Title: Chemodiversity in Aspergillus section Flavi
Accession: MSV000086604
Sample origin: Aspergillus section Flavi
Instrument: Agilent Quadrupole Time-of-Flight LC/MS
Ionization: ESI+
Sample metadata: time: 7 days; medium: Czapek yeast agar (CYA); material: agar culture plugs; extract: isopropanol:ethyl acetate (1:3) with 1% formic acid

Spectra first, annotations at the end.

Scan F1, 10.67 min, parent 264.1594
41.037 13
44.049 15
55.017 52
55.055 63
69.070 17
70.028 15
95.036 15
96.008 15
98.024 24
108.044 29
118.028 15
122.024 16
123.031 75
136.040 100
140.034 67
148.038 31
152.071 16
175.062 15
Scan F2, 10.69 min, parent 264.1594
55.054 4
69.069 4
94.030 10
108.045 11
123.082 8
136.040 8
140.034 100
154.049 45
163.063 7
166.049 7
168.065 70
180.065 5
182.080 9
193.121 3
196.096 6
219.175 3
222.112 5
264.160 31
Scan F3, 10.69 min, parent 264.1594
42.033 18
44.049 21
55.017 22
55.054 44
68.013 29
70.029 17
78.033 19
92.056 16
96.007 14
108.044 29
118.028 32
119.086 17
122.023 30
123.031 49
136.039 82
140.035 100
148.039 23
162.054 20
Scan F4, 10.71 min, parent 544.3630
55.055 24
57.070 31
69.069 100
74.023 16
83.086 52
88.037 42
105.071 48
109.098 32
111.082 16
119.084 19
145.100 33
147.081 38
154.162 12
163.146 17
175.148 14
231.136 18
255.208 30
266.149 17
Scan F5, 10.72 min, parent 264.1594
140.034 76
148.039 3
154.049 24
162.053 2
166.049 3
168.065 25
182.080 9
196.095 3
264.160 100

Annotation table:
F1 (264.1594): Likely formula C15H21NO3 ([M+H]+, ion C15H22NO3+).
Candidates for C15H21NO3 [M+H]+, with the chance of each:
- Pyridoxatin, C=CC1CC(C)CC(C)C1c1c(O)ccn(O)c1=O: 48%
- C=C(C)C1CCC(C)CC1c1c(O)ccn(O)c1=O: 6%
- CC1CCC2C(C1)c1c(ccn(O)c1=O)OC2(C)C: 6%
- something else: 40%
Fragment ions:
- 175.062 = C10H9NO2+•
- 152.071 = C8H10NO2+
- 148.038 = C8H6NO2+
- 140.034 = C6H6NO3+
- 136.040 = C7H6NO2+
- 123.031 = C6H5NO2+•
- 122.024 = C6H4NO2+
- 118.028 = C7H4NO+
- 108.044 = C6H6NO+
- 98.024 = C4H4NO2+
- 96.008 = C4H2NO2+
- 95.036 = C5H5NO+•
- 70.028 = C3H4NO+
- 69.070 = C5H9+
- 55.055 = C4H7+
- 55.017 = C3H3O+
- 44.049 = C2H6N+
F2 (264.1594): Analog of 2-hydroxy-6,6a,8,10-tetramethyl-6,7,8,9,10,10a-hexahydroisochromeno[4,3-c]pyridin-1-one (CC1CC(C)C2c3c(ccn(O)c3=O)OC(C)C2(C)C1); mass difference -14.0157, -CH2. That gives C15H21NO3 ([M+H]+). The scaffold is a hypothesis.
Fragment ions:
- 264.160 = C15H22NO3+ precursor
- 222.112 = C12H16NO3+ loss of C3H6
- 196.096 = C10H14NO3+ loss of C5H8
- 182.080 = C9H12NO3+ loss of C6H10
- 180.065 = C9H10NO3+ loss of C6H12
- 168.065 = C8H10NO3+ loss of C7H12
- 166.049 = C8H8NO3+ loss of C7H14
- 154.049 = C7H8NO3+
- 140.034 = C6H6NO3+
- 136.040 = C7H6NO2+
F3 (264.1594): Likely formula C15H21NO3 ([M+H]+, ion C15H22NO3+).
Candidates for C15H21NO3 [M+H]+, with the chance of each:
- Pyridoxatin, C=CC1CC(C)CC(C)C1c1c(O)ccn(O)c1=O: 48%
- C=C(C)C1CCC(C)CC1c1c(O)ccn(O)c1=O: 6%
- CC1CCC2C(C1)c1c(ccn(O)c1=O)OC2(C)C: 6%
- something else: 40%
Fragment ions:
- 162.054 = C9H8NO2+
- 148.039 = C8H6NO2+
- 140.035 = C6H6NO3+
- 136.039 = C7H6NO2+
- 123.031 = C6H5NO2+•
- 122.023 = C6H4NO2+
- 119.086 = C9H11+
- 118.028 = C7H4NO+
- 108.044 = C6H6NO+
- 96.007 = C4H2NO2+
- 78.033 = C5H4N+
- 70.029 = C3H4NO+
- 68.013 = C3H2NO+
- 55.054 = C4H7+
- 44.049 = C2H6N+
- 42.033 = C2H4N+
F4 (544.3630): Composition C32H50NO6+; not identified further.
Fragment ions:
- 175.148 = C13H19+
- 147.081 = C10H11O+
- 145.100 = C11H13+
- 83.086 = C6H11+
- 74.023 = C2H4NO2+
- 69.069 = C5H9+
- 57.070 = C4H9+
- 55.055 = C4H7+
F5 (264.1594): Likely formula C15H21NO3 ([M+H]+, ion C15H22NO3+).
Candidates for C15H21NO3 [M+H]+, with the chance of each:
- Pyridoxatin, C=CC1CC(C)CC(C)C1c1c(O)ccn(O)c1=O: 38%
- CC1CCC2C(C1)c1c(ccn(O)c1=O)OC2(C)C: 11%
- C=C(C)C1CCC(C)CC1c1c(O)ccn(O)c1=O: 7%
- CC1CC(C)C2c3c(ccn(O)c3=O)OC(C)C2C1 (in silico): 5%
- something else: 39%
Fragment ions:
- 264.160 = C15H22NO3+ precursor
- 182.080 = C9H12NO3+ loss of C6H10
- 168.065 = C8H10NO3+ loss of C7H12
- 154.049 = C7H8NO3+
- 140.034 = C6H6NO3+
